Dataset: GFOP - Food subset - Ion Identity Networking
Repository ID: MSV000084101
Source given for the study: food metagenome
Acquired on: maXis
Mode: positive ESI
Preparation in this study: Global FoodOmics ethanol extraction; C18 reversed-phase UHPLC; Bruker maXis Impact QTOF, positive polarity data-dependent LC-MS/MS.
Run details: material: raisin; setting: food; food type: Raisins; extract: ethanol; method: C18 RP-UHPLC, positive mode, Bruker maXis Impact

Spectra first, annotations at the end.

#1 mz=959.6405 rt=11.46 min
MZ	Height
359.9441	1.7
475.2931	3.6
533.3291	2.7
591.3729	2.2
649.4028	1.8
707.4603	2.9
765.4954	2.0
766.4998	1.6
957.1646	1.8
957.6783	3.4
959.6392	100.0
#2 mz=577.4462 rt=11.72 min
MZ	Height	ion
127.1116	2.8	C8H15O+
137.1288	2.8
155.1453	3.3
327.2540	8.4	C19H35O4+
328.2575	2.6
355.2856	9.3	C21H39O4+
377.2696	2.8
383.3131	13.5	C21H44NaO4+
405.2999	5.6
411.3476	9.5	C25H47O4+
412.3513	4.7
433.3334	7.3
434.3296	3.3
439.3762	10.3	C25H52NaO4+
440.3844	2.6
461.3616	4.4	C27H50NaO4+
574.4985	4.7
575.4117	5.5
577.4465	100.0	C33H62NaO6+ (precursor)
#3 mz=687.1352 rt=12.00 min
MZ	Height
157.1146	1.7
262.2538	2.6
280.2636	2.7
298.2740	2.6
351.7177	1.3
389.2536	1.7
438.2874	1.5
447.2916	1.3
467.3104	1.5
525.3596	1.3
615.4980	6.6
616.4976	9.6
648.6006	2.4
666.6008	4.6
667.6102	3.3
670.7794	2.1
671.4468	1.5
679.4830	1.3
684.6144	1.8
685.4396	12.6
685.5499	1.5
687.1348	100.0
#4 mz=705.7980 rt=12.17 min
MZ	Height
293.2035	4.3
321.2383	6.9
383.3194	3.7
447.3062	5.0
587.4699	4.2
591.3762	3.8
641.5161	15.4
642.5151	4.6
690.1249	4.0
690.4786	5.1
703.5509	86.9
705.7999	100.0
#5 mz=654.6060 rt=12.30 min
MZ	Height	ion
133.1021	6.3	C10H13+
135.1165	5.5	C10H15+
219.2085	6.3
250.2527	9.2	C17H32N+
262.2525	53.1	C18H32N+
263.2434	12.1
280.2648	72.2	C18H34NO+
281.2621	10.9
298.2756	21.8	C18H36NO2+
299.2769	11.4
316.2778	7.6
356.3477	9.9
398.3750	5.4
600.5829	9.0
618.5790	11.6
619.5793	14.5
620.6036	5.2
636.5938	100.0	C40H78NO4+ (loss of H2O)
637.5970	44.1
638.6036	11.4
654.5975	20.4	C40H80NO5+ (precursor)
#6 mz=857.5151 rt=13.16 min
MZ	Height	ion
265.0069	2.4
283.0192	100.0	C6H13NaO9P+
284.0219	8.4
575.5037	18.1
576.5084	9.8
577.5114	2.8
597.4862	5.8
598.4901	2.1
601.5195	4.8
857.5162	33.4	C43H79NaO13P+ (precursor)

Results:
1 (959.6405): Unassigned.
2 (577.4462): Likely formula C33H62O6 ([M+Na]+, ion C33H62NaO6+).
3 (687.1352): Unknown.
4 (705.7980): Not annotated.
5 (654.6060): Likely formula C40H79NO5 ([M+H]+, ion C40H80NO5+). Likely class: Sphingolipids. Confidence 0.98.
6 (857.5151): Likely formula C43H79O13P ([M+Na]+, ion C43H79NaO13P+). Likely class: Glycerophospholipids. Confidence 0.99.
